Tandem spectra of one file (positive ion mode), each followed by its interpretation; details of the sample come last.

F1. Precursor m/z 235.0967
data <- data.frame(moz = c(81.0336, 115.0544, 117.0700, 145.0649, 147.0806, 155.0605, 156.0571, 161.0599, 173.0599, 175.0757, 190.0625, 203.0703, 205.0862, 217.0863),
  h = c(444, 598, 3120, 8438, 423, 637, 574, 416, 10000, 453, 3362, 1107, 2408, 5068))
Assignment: Composition C13H15O4+; not identified further. Possibly formed in the source. Retention time: 175 s.
Peak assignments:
217.0863 C13H13O3+ (H2O lost)
205.0862 C12H13O3+ (CH2O lost)
203.0703 C12H11O3+ (CH4O lost)
190.0625 C11H10O3+•
175.0757 C11H11O2+ (C2H4O2 lost)
173.0599 C11H9O2+ (C2H6O2 lost)
161.0599 C10H9O2+ (C3H6O2 lost)
147.0806 C10H11O+ (C3H4O3 lost)
145.0649 C10H9O+ (C3H6O3 lost)
117.0700 C9H9+ (C4H6O4 lost)
115.0544 C9H7+ (C4H8O4 lost)
81.0336 C5H5O+ (C8H10O3 lost)

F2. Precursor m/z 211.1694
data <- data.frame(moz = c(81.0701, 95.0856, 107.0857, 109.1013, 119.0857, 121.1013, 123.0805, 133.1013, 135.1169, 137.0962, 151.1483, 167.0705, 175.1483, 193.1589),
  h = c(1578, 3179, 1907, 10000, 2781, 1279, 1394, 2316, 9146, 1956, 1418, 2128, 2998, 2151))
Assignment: Ion C13H23O2+, likely [M+H]+ of C13H22O2; structure open. Retention time: 176 s.
Peak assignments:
193.1589 C13H21O+ (H2O lost)
175.1483 C13H19+ (2 H2O lost)
151.1483 C11H19+ (C2H4O2 lost)
137.0962 C9H13O+ (C4H10O lost)
135.1169 C10H15+ (C3H8O2 lost)
133.1013 C10H13+ (C3H10O2 lost)
123.0805 C8H11O+ (C5H12O lost)
121.1013 C9H13+ (C4H10O2 lost)
109.1013 C8H13+ (C5H10O2 lost)
107.0857 C8H11+ (C5H12O2 lost)
95.0856 C7H11+ (C6H12O2 lost)
81.0701 C6H9+ (C7H14O2 lost)

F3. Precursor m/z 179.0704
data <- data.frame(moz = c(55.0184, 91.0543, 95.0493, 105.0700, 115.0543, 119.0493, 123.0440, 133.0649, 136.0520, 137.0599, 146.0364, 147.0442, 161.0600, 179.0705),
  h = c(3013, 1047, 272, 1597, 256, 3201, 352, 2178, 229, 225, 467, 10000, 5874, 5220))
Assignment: Level 2: Coniferyl aldehyde | C10H10O3 | [M+H]+ | COc1cc(C=CC=O)ccc1O. Class: Benzenoids / Phenols. Retention time: 176 s.
Peak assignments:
179.0705 C10H11O3+ (precursor)
161.0600 C10H9O2+ (H2O lost)
147.0442 C9H7O2+ coumaroyl acylium
137.0599 C8H9O2+ (C2H2O lost)
133.0649 C9H9O+ (CH2O2 lost)
123.0440 C7H7O2+ (C3H4O lost)
119.0493 C8H7O+ (C2H4O2 lost)
115.0543 C9H7+ (CH2O2 + H2O lost)
105.0700 C8H9+ (C2H2O3 lost)
95.0493 C6H7O+ (C4H4O2 lost)
91.0543 C7H7+ benzyl/tropylium
55.0184 C3H3O+ (C7H8O2 lost)

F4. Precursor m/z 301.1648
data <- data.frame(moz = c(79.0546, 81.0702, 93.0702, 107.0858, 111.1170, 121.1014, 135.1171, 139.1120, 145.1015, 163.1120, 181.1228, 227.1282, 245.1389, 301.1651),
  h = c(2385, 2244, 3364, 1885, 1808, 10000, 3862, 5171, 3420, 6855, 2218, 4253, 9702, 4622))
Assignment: Composition C15H25O6+; not identified further. Retention time: 177 s.
Peak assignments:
301.1651 C15H25O6+ (precursor)
245.1389 C12H21O5+ (C3H4O lost)
227.1282 C12H19O4+ (C3H6O2 lost)
181.1228 C11H17O2+ (C4H8O4 lost)
163.1120 C11H15O+ (C4H10O5 lost)
145.1015 C11H13+ (C4H12O6 lost)
139.1120 C9H15O+ (C6H10O5 lost)
135.1171 C10H15+ (C5H10O6 lost)
121.1014 C9H13+ (C6H12O6 lost)
111.1170 C8H15+ (C7H10O6 lost)
107.0858 C8H11+ (C7H14O6 lost)
93.0702 C7H9+
81.0702 C6H9+
79.0546 C6H7+

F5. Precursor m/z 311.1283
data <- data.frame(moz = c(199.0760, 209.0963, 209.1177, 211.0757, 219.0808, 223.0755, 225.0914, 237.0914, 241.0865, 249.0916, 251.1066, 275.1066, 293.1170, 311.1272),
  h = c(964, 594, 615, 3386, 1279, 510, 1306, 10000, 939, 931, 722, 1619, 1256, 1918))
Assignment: Composition C19H19O4+; not identified further. Retention time: 178 s.
Peak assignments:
311.1272 C19H19O4+ (precursor)
293.1170 C19H17O3+ (H2O lost)
275.1066 C19H15O2+ (2 H2O lost)
251.1066 C17H15O2+ (C2H4O2 lost)
249.0916 C17H13O2+ (C2H6O2 lost)
241.0865 C15H13O3+ (C4H6O lost)
237.0914 C16H13O2+ (C3H6O2 lost)
225.0914 C15H13O2+ (C4H6O2 lost)
223.0755 C15H11O2+ (C4H8O2 lost)
219.0808 C16H11O+ (C3H8O3 lost)
211.0757 C14H11O2+ (C5H8O2 lost)
209.0963 C15H13O+ (C4H6O3 lost)
199.0760 C13H11O2+ (C6H8O2 lost)

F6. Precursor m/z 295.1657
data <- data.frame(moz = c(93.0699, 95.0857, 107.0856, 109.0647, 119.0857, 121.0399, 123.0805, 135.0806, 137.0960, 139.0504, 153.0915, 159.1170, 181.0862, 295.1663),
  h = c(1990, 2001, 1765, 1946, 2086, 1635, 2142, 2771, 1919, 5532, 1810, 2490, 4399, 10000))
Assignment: Tentative composition C15H23N2O4+. Retention time: 178 s.
Peak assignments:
295.1663 C15H23N2O4+ (precursor)
181.0862 C10H13O3+ (C5H10N2O lost)
159.1170 C12H15+ (C3H8N2O4 lost)
153.0915 C9H13O2+ (C6H10N2O2 lost)
139.0504 C6H7N2O2+ (C9H16O2 lost)
137.0960 C9H13O+ (C6H10N2O3 lost)
135.0806 C9H11O+ (C6H12N2O3 lost)
123.0805 C8H11O+ (C7H12N2O3 lost)
121.0399 C6H5N2O+ (C9H18O3 lost)
119.0857 C9H11+ (C6H12N2O4 lost)
109.0647 C7H9O+ (C8H14N2O3 lost)
107.0856 C8H11+ (C7H12N2O4 lost)
95.0857 C7H11+
93.0699 C7H9+

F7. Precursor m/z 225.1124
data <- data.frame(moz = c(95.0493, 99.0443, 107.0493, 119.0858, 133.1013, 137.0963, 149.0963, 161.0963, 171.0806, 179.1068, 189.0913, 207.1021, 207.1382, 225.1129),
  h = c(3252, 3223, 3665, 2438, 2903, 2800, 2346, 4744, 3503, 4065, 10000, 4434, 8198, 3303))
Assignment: Composition C12H17O4+; not identified further. Retention time: 179 s.
Peak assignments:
225.1129 C12H17O4+ (precursor)
207.1021 C12H15O3+ (H2O lost)
189.0913 C12H13O2+ (2 H2O lost)
179.1068 C11H15O2+ (CH2O2 lost)
171.0806 C12H11O+ (3 H2O lost)
161.0963 C11H13O+ (CH2O2 + H2O lost)
149.0963 C10H13O+ (C2H4O3 lost)
137.0963 C9H13O+ (C3H4O3 lost)
133.1013 C10H13+ (C2H4O4 lost)
119.0858 C9H11+ (C3H6O4 lost)
107.0493 C7H7O+ (C5H10O3 lost)
99.0443 C5H7O2+ (C7H10O2 lost)
95.0493 C6H7O+ (C6H10O3 lost)

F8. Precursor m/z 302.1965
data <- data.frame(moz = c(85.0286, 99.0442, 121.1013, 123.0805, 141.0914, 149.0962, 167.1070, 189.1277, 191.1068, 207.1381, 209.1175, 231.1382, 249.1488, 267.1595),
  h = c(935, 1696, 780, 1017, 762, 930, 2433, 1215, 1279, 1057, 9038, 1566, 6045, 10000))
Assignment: Composition C15H28NO5+; not identified further. Retention time: 179 s.
Peak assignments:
267.1595 C15H23O4+ (H2O + NH3 lost)
249.1488 C15H21O3+ (2 H2O + NH3 lost)
231.1382 C15H19O2+ (H9NO3 lost)
209.1175 C12H17O3+ (C3H11NO2 lost)
207.1381 C13H19O2+ (C2H9NO3 lost)
191.1068 C12H15O2+ (C3H13NO3 lost)
189.1277 C13H17O+ (C2H11NO4 lost)
167.1070 C10H15O2+ (C5H13NO3 lost)
149.0962 C10H13O+ (C5H15NO4 lost)
141.0914 C8H13O2+ (C7H15NO3 lost)
123.0805 C8H11O+ (C7H17NO4 lost)
121.1013 C9H13+ (C6H15NO5 lost)
99.0442 C5H7O2+
85.0286 C4H5O2+

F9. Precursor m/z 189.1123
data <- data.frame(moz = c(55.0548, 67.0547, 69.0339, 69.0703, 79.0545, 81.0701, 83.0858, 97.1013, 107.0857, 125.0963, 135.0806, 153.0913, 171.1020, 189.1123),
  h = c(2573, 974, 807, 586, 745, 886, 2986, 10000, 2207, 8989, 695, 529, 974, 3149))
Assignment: [M+H]+ of Azelaic acid (C9H16O4); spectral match. OC(=O)CCCCCCCC(=O)O Shorthand FA 9:1;O2. Retention time: 180 s.
Peak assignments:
189.1123 C9H17O4+ (precursor)
171.1020 C9H15O3+ (H2O lost)
153.0913 C9H13O2+ (2 H2O lost)
135.0806 C9H11O+ (3 H2O lost)
125.0963 C8H13O+ (CH2O2 + H2O lost)
107.0857 C8H11+ (CH6O4 lost)
97.1013 C7H13+ (C2H4O4 lost)
83.0858 C6H11+ (C3H6O4 lost)
81.0701 C6H9+ (C3H8O4 lost)
79.0545 C6H7+ (C3H10O4 lost)
69.0703 C5H9+ (C4H8O4 lost)
69.0339 C4H5O+ (C5H12O3 lost)
67.0547 C5H7+ (C4H10O4 lost)
55.0548 C4H7+ (C5H10O4 lost)

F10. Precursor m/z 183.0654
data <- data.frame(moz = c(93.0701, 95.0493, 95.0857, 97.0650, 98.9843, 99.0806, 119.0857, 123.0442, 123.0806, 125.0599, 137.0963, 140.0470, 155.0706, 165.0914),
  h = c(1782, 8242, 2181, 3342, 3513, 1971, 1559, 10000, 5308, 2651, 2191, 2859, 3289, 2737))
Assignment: Ion C9H11O4+, likely [M+H]+ of C9H10O4; structure open. Retention time: 180 s.
Peak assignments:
155.0706 C8H11O3+ (CO lost)
140.0470 C7H8O3+•
125.0599 C7H9O2+ (C2H2O2 lost)
123.0442 C7H7O2+ (C2H4O2 lost)
99.0806 C6H11O+ (C3O3 lost)
97.0650 C6H9O+ (C3H2O3 lost)
95.0857 C7H11+ (C2O4 lost)
95.0493 C6H7O+ (C3H4O3 lost)
93.0701 C7H9+ (C2H2O4 lost)

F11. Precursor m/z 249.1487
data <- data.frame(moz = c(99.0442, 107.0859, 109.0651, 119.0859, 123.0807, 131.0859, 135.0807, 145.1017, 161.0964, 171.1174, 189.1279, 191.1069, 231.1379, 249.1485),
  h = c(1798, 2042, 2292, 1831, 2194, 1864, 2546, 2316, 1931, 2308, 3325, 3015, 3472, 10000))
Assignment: Composition C15H21O3+; not identified further. Retention time: 181 s.
Peak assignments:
249.1485 C15H21O3+ (precursor)
231.1379 C15H19O2+ (H2O lost)
191.1069 C12H15O2+ (C3H6O lost)
189.1279 C13H17O+ (C2H4O2 lost)
171.1174 C13H15+ (C2H6O3 lost)
161.0964 C11H13O+ (C4H8O2 lost)
145.1017 C11H13+ (C4H8O3 lost)
135.0807 C9H11O+ (C6H10O2 lost)
131.0859 C10H11+ (C5H10O3 lost)
123.0807 C8H11O+ (C7H10O2 lost)
119.0859 C9H11+ (C6H10O3 lost)
109.0651 C7H9O+ (C8H12O2 lost)
107.0859 C8H11+ (C7H10O3 lost)
99.0442 C5H7O2+ (C10H14O lost)

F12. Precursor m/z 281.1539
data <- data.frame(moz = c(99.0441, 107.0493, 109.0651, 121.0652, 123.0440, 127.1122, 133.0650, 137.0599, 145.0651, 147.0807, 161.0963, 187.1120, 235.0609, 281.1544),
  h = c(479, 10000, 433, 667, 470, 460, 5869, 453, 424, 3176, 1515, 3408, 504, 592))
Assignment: Composition C19H21O2+; not identified further. Retention time: 181 s.
Peak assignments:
281.1544 C19H21O2+ (precursor)
187.1120 C13H15O+ (C6H6O lost)
161.0963 C11H13O+ (C8H8O lost)
147.0807 C10H11O+ (C9H10O lost)
145.0651 C10H9O+ (C9H12O lost)
137.0599 C8H9O2+ (C11H12 lost)
133.0650 C9H9O+ (C10H12O lost)
127.1122 C8H15O+ (C11H6O lost)
123.0440 C7H7O2+ (C12H14 lost)
121.0652 C8H9O+ (C11H12O lost)
109.0651 C7H9O+ (C12H12O lost)
107.0493 C7H7O+ (C12H14O lost)
99.0441 C5H7O2+ (C14H14 lost)

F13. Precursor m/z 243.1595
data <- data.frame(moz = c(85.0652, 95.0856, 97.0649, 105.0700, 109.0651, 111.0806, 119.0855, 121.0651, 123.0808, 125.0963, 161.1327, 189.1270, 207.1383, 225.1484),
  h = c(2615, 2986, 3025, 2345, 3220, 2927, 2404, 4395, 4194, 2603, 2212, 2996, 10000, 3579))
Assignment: Ion C13H23O4+, likely [M+H]+ of C13H22O4; structure open. Retention time: 182 s.
Peak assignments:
225.1484 C13H21O3+ (H2O lost)
207.1383 C13H19O2+ (2 H2O lost)
189.1270 C13H17O+ (3 H2O lost)
161.1327 C12H17+ (CH6O4 lost)
125.0963 C8H13O+ (C5H10O3 lost)
123.0808 C8H11O+ (C5H12O3 lost)
121.0651 C8H9O+ (C5H14O3 lost)
119.0855 C9H11+ (C4H12O4 lost)
111.0806 C7H11O+ (C6H12O3 lost)
109.0651 C7H9O+ (C6H14O3 lost)
105.0700 C8H9+ (C5H14O4 lost)
97.0649 C6H9O+ (C7H14O3 lost)
95.0856 C7H11+ (C6H12O4 lost)
85.0652 C5H9O+ (C8H14O3 lost)

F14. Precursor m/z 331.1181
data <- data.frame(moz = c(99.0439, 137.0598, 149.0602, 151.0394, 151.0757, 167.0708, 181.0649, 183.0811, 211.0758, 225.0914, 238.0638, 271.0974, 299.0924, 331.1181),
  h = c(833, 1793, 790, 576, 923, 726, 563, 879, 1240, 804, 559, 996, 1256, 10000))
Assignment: Ion C18H19O6+, likely [M+H]+ of C18H18O6; structure open. Retention time: 182 s.
Peak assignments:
331.1181 C18H19O6+ (precursor)
299.0924 C17H15O5+ (CH4O lost)
271.0974 C16H15O4+ (C2H4O2 lost)
238.0638 C15H10O3+•
225.0914 C15H13O2+ (C3H6O4 lost)
211.0758 C14H11O2+ (C4H8O4 lost)
183.0811 C13H11O+ (C5H8O5 lost)
181.0649 C13H9O+ (C5H10O5 lost)
167.0708 C9H11O3+ (C9H8O3 lost)
151.0757 C9H11O2+ (C9H8O4 lost)
151.0394 C8H7O3+ (C10H12O3 lost)
149.0602 C9H9O2+ (C9H10O4 lost)
137.0598 C8H9O2+ (C10H10O4 lost)
99.0439 C5H7O2+

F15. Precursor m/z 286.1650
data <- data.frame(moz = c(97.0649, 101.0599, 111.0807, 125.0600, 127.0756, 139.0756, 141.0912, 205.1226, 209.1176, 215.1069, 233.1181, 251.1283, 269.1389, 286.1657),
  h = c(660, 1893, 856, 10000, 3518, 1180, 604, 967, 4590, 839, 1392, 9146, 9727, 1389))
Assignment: Ion C14H24NO5+, likely [M+NH4]+ of C14H20O5; structure open. Retention time: 182 s.
Candidates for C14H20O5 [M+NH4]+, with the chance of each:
CC1(C2CCC(C3(C)CCC(=O)O3)O2)CCC(=O)O1 0.47
none of these 0.53
Peak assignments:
286.1657 C14H24NO5+ (precursor)
269.1389 C14H21O5+ (NH3 lost)
251.1283 C14H19O4+ (H2O + NH3 lost)
233.1181 C14H17O3+ (2 H2O + NH3 lost)
215.1069 C14H15O2+ (H9NO3 lost)
209.1176 C12H17O3+ (C2H7NO2 lost)
205.1226 C13H17O2+ (CH7NO3 lost)
141.0912 C8H13O2+ (C6H11NO3 lost)
139.0756 C8H11O2+ (C6H13NO3 lost)
127.0756 C7H11O2+ (C7H13NO3 lost)
125.0600 C7H9O2+ (C7H15NO3 lost)
111.0807 C7H11O+ (C7H13NO4 lost)
101.0599 C5H9O2+ (C9H15NO3 lost)
97.0649 C6H9O+ (C8H15NO4 lost)

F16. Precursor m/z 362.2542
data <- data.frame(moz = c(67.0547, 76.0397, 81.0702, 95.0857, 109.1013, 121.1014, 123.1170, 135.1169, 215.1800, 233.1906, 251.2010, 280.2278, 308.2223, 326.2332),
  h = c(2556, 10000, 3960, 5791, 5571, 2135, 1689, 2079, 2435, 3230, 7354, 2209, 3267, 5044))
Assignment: Ion C18H36NO6+, likely [M+H]+ of C18H35NO6; structure open. Class: Carboxylic acids and derivatives. Retention time: 183 s.
Candidates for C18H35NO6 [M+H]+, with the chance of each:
O=C(O)CNC(=O)CCCCCCCC(O)C(O)CCCCCCO (in silico) 0.16
none of these 0.84
Peak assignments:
326.2332 C18H32NO4+ (2 H2O lost)
308.2223 C18H30NO3+ (3 H2O lost)
280.2278 C17H30NO2+ (CH6O4 lost)
251.2010 C16H27O2+ (C2H9NO4 lost)
233.1906 C16H25O+ (C2H11NO5 lost)
215.1800 C16H23+ (C2H13NO6 lost)
135.1169 C10H15+
123.1170 C9H15+
121.1014 C9H13+
109.1013 C8H13+
95.0857 C7H11+
81.0702 C6H9+
76.0397 C2H6NO2+
67.0547 C5H7+

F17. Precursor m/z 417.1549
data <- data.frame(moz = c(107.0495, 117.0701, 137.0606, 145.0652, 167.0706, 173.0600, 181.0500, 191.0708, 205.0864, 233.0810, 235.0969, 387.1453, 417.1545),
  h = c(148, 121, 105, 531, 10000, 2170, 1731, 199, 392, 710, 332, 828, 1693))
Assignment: Composition C22H25O8+; not identified further. Class: Furanoid lignans. Retention time: 183 s.
Peak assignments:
417.1545 C22H25O8+ (precursor)
387.1453 C21H23O7+ (CH2O lost)
233.0810 C13H13O4+ (C9H12O4 lost)
181.0500 C9H9O4+
173.0600 C11H9O2+
167.0706 C9H11O3+
145.0652 C10H9O+

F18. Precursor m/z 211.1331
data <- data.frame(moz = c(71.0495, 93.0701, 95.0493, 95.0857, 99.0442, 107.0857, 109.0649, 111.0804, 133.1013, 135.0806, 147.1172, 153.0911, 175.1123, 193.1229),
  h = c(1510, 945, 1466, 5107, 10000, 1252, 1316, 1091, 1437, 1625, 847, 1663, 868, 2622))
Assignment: Composition C12H19O3+; not identified further. Retention time: 184 s.
Peak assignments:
193.1229 C12H17O2+ (H2O lost)
175.1123 C12H15O+ (2 H2O lost)
153.0911 C9H13O2+ (C3H6O lost)
147.1172 C11H15+ (CH2O2 + H2O lost)
135.0806 C9H11O+ (C3H8O2 lost)
133.1013 C10H13+ (C2H6O3 lost)
111.0804 C7H11O+ (C5H8O2 lost)
109.0649 C7H9O+ (C5H10O2 lost)
107.0857 C8H11+ (C4H8O3 lost)
99.0442 C5H7O2+ (C7H12O lost)
95.0857 C7H11+ (C5H8O3 lost)
95.0493 C6H7O+ (C6H12O2 lost)
93.0701 C7H9+ (C5H10O3 lost)
71.0495 C4H7O+ (C8H12O2 lost)

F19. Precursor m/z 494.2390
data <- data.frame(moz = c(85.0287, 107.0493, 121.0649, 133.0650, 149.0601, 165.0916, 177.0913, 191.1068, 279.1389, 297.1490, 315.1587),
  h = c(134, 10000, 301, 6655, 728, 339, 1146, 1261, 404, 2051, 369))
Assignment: [M+NH4]+, C25H32O9, O=C(CCc1ccc(O)cc1)CC(CCc1ccc(O)cc1)OC1OC(CO)C(O)C(O)C1O, 1,7-bis(4-hydroxyphenyl)-5-[(2R,3R,4S,5S,6R)-3,4,5-trihydroxy-6-(hydroxymethyl)oxan-2-yl]oxyheptan-3-one [level 2] Regioisomers cannot be ruled out by MS2. Compound class: Phenylpropanoids and polyketides / Diarylheptanoids. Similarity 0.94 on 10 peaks. Retention time: 185 s.
Peak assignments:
315.1587 C19H23O4+ (C6H13NO5 lost)
297.1490 C19H21O3+ (C6H15NO6 lost)
191.1068 C12H15O2+
177.0913 C11H13O2+
165.0916 C10H13O2+
149.0601 C9H9O2+
133.0650 C9H9O+
121.0649 C8H9O+
107.0493 C7H7O+
85.0287 C4H5O2+

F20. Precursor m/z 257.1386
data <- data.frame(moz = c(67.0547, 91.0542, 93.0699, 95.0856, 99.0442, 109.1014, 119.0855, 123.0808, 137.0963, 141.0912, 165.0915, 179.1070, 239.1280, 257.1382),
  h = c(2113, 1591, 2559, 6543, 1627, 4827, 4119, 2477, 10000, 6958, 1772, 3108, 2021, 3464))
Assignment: Ion C13H21O5+, likely [M+H]+ of C13H20O5; structure open. Retention time: 185 s.
Candidates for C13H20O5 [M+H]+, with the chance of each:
CC1CC(C)(C2OC(=O)C(C)C(O)C2C)OC1=O 0.11
none of these 0.89
Peak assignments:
257.1382 C13H21O5+ (precursor)
239.1280 C13H19O4+ (H2O lost)
179.1070 C11H15O2+ (C2H6O3 lost)
165.0915 C10H13O2+ (C3H8O3 lost)
141.0912 C8H13O2+ (C5H8O3 lost)
137.0963 C9H13O+ (C4H8O4 lost)
123.0808 C8H11O+ (C5H10O4 lost)
119.0855 C9H11+ (C4H10O5 lost)
109.1014 C8H13+ (C5H8O5 lost)
99.0442 C5H7O2+ (C8H14O3 lost)
95.0856 C7H11+ (C6H10O5 lost)
93.0699 C7H9+ (C6H12O5 lost)
91.0542 C7H7+ (C6H14O5 lost)
67.0547 C5H7+ (C8H14O5 lost)

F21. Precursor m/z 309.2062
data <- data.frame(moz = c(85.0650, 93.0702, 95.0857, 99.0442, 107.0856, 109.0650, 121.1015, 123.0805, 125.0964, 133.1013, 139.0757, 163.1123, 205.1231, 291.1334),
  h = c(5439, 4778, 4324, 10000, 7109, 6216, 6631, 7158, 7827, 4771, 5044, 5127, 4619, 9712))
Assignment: Composition C18H29O4+; not identified further. Retention time: 186 s.
Peak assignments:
205.1231 C13H17O2+ (C5H12O2 lost)
163.1123 C11H15O+ (C7H14O3 lost)
139.0757 C8H11O2+ (C10H18O2 lost)
133.1013 C10H13+ (C8H16O4 lost)
125.0964 C8H13O+ (C10H16O3 lost)
123.0805 C8H11O+ (C10H18O3 lost)
121.1015 C9H13+ (C9H16O4 lost)
109.0650 C7H9O+
107.0856 C8H11+
99.0442 C5H7O2+
95.0857 C7H11+
93.0702 C7H9+
85.0650 C5H9O+

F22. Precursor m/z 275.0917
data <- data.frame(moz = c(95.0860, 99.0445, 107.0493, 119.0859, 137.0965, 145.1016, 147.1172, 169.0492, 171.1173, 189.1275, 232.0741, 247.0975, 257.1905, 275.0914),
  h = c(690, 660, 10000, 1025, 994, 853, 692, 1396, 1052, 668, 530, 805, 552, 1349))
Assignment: Ion C15H15O5+, likely [M+H]+ of C15H14O5; structure open. Retention time: 186 s.
Candidates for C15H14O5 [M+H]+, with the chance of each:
phloretin, O=C(CCc1ccc(O)cc1)c1c(O)cc(O)cc1O 0.30
none of these 0.70
Peak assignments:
275.0914 C15H15O5+ (precursor)
247.0975 C14H15O4+ (CO lost)
169.0492 C8H9O4+ (C7H6O lost)
145.1016 C11H13+ (C4H2O5 lost)
119.0859 C9H11+ (C6H4O5 lost)
107.0493 C7H7O+ (C8H8O4 lost)
99.0445 C5H7O2+ (C10H8O3 lost)
95.0860 C7H11+ (C8H4O5 lost)

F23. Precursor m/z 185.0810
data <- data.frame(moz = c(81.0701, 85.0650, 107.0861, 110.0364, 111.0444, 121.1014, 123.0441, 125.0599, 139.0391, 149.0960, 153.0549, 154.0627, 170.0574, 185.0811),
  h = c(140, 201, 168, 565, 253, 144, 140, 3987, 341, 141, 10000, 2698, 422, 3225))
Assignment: Level 2: 3,4,5-Trimethoxyphenol | C9H12O4 | [M+H]+ | COc1cc(O)cc(OC)c1OC Isomers are not excluded. Compound class: Benzenoids / Phenols. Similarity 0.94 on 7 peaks. Retention time: 186 s.
Peak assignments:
185.0811 C9H13O4+ (precursor)
154.0627 C8H10O3+•
153.0549 C8H9O3+ (CH4O lost)
139.0391 C7H7O3+ (C2H6O lost)
125.0599 C7H9O2+ (C2H4O2 lost)
123.0441 C7H7O2+ (C2H6O2 lost)
111.0444 C6H7O2+ (C3H6O2 lost)

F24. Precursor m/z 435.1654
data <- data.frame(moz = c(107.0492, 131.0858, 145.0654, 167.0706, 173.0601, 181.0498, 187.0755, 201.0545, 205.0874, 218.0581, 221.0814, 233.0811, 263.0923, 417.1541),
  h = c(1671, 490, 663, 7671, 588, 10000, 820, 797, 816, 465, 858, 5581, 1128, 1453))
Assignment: Ion C22H27O9+, likely [M+H]+ of C22H26O9; structure open. Class: Furanoid lignans. Retention time: 187 s.
Candidates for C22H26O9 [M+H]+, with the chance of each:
Ciwujiatone, COc1cc(C(=O)C2COC(c3cc(OC)c(O)c(OC)c3)C2CO)cc(OC)c1O 0.45
COc1cc(C2OCC3C2COC3(O)c2cc(OC)c(O)c(OC)c2)cc(OC)c1O (in silico) 0.03
none of these 0.52
Peak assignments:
417.1541 C22H25O8+ (H2O lost)
263.0923 C14H15O5+ (C8H12O4 lost)
233.0811 C13H13O4+
221.0814 C12H13O4+
201.0545 C12H9O3+
187.0755 C12H11O2+
181.0498 C9H9O4+
173.0601 C11H9O2+
167.0706 C9H11O3+
145.0654 C10H9O+
131.0858 C10H11+
107.0492 C7H7O+

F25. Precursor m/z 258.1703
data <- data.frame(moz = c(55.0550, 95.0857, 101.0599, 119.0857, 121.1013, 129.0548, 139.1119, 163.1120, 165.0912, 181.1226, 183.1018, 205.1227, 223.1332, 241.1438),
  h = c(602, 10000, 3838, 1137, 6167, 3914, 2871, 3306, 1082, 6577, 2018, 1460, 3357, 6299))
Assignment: Composition C13H24NO4+; not identified further. Retention time: 188 s.
Peak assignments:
241.1438 C13H21O4+ (NH3 lost)
223.1332 C13H19O3+ (H2O + NH3 lost)
205.1227 C13H17O2+ (2 H2O + NH3 lost)
183.1018 C10H15O3+ (C3H9NO lost)
181.1226 C11H17O2+ (C2H7NO2 lost)
165.0912 C10H13O2+ (C3H11NO2 lost)
163.1120 C11H15O+ (C2H9NO3 lost)
139.1119 C9H15O+ (C4H9NO3 lost)
129.0548 C6H9O3+ (C7H15NO lost)
121.1013 C9H13+ (C4H11NO4 lost)
119.0857 C9H11+ (C4H13NO4 lost)
101.0599 C5H9O2+ (C8H15NO2 lost)
95.0857 C7H11+ (C6H13NO4 lost)
55.0550 C4H7+

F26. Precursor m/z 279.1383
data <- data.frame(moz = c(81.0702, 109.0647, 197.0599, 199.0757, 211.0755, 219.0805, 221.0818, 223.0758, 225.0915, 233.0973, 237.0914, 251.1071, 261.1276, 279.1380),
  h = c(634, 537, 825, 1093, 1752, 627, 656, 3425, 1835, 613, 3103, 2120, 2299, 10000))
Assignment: Composition C19H19O2+; not identified further. Retention time: 188 s.
Peak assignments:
279.1380 C19H19O2+ (precursor)
261.1276 C19H17O+ (H2O lost)
251.1071 C17H15O2+ (C2H4 lost)
237.0914 C16H13O2+ (C3H6 lost)
233.0973 C17H13O+ (C2H6O lost)
225.0915 C15H13O2+ (C4H6 lost)
223.0758 C15H11O2+ (C4H8 lost)
219.0805 C16H11O+ (C3H8O lost)
211.0755 C14H11O2+ (C5H8 lost)
199.0757 C13H11O2+ (C6H8 lost)
197.0599 C13H9O2+ (C6H10 lost)
109.0647 C7H9O+ (C12H10O lost)
81.0702 C6H9+ (C13H10O2 lost)

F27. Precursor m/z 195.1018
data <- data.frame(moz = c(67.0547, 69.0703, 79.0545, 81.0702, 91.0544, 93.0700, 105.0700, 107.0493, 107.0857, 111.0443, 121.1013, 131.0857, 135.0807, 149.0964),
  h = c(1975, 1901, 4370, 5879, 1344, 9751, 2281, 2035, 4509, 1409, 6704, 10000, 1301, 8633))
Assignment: Composition C11H15O3+; not identified further. Retention time: 188 s.
Peak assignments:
149.0964 C10H13O+ (CH2O2 lost)
135.0807 C9H11O+ (C2H4O2 lost)
131.0857 C10H11+ (CH2O2 + H2O lost)
121.1013 C9H13+ (C2H2O3 lost)
111.0443 C6H7O2+ (C5H8O lost)
107.0857 C8H11+ (C3H4O3 lost)
107.0493 C7H7O+ (C4H8O2 lost)
105.0700 C8H9+ (C3H6O3 lost)
93.0700 C7H9+ (C4H6O3 lost)
91.0544 C7H7+ (C4H8O3 lost)
81.0702 C6H9+ (C5H6O3 lost)
79.0545 C6H7+ (C5H8O3 lost)
69.0703 C5H9+ (C6H6O3 lost)
67.0547 C5H7+ (C6H8O3 lost)

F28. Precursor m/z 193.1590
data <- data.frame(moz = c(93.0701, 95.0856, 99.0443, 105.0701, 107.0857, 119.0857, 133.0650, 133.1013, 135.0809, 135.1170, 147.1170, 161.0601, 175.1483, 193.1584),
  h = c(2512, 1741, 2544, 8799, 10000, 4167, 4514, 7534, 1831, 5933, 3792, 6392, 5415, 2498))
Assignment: Composition C13H21O+; not identified further. Retention time: 189 s.
Peak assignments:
193.1584 C13H21O+ (precursor)
175.1483 C13H19+ (H2O lost)
147.1170 C11H15+ (C2H6O lost)
135.1170 C10H15+ (C3H6O lost)
135.0809 C9H11O+ (C4H10 lost)
133.1013 C10H13+ (C3H8O lost)
119.0857 C9H11+ (C4H10O lost)
107.0857 C8H11+ (C5H10O lost)
105.0701 C8H9+ (C5H12O lost)
95.0856 C7H11+ (C6H10O lost)
93.0701 C7H9+ (C6H12O lost)

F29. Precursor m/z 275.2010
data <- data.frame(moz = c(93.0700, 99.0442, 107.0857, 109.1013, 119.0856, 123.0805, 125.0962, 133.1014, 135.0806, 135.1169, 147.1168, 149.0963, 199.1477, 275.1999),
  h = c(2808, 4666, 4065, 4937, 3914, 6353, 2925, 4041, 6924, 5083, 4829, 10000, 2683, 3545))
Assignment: Composition C18H27O2+; not identified further. Retention time: 190 s.
Peak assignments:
275.1999 C18H27O2+ (precursor)
199.1477 C15H19+ (C3H8O2 lost)
149.0963 C10H13O+ (C8H14O lost)
147.1168 C11H15+ (C7H12O2 lost)
135.1169 C10H15+ (C8H12O2 lost)
135.0806 C9H11O+ (C9H16O lost)
133.1014 C10H13+ (C8H14O2 lost)
125.0962 C8H13O+ (C10H14O lost)
123.0805 C8H11O+ (C10H16O lost)
119.0856 C9H11+ (C9H16O2 lost)
109.1013 C8H13+ (C10H14O2 lost)
107.0857 C8H11+ (C10H16O2 lost)
99.0442 C5H7O2+ (C13H20 lost)
93.0700 C7H9+ (C11H18O2 lost)

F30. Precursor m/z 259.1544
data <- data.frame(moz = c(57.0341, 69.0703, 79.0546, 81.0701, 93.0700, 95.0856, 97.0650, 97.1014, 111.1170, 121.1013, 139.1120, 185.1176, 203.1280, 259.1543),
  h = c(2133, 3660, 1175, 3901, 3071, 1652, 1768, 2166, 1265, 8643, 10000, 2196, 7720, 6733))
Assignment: Tentative composition C13H23O5+. Retention time: 190 s.
Candidates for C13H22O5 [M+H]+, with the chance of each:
10-(oxiran-2-ylmethoxy)-10-oxodecanoic acid, O=C(O)CCCCCCCCC(=O)OCC1CO1 0.25
none of these 0.75
Peak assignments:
259.1543 C13H23O5+ (precursor)
203.1280 C10H19O4+ (C3H4O lost)
185.1176 C10H17O3+ (C3H6O2 lost)
139.1120 C9H15O+ (C4H8O4 lost)
121.1013 C9H13+ (C4H10O5 lost)
111.1170 C8H15+ (C5H8O5 lost)
97.1014 C7H13+ (C6H10O5 lost)
97.0650 C6H9O+ (C7H14O4 lost)
95.0856 C7H11+ (C6H12O5 lost)
93.0700 C7H9+ (C6H14O5 lost)
81.0701 C6H9+ (C7H14O5 lost)
79.0546 C6H7+ (C7H16O5 lost)
69.0703 C5H9+ (C8H14O5 lost)
57.0341 C3H5O+

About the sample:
Species: Homo sapiens
Acquired on: Q Exactive
Material: skin swab
Project: Pharm vs Control Skin study
MassIVE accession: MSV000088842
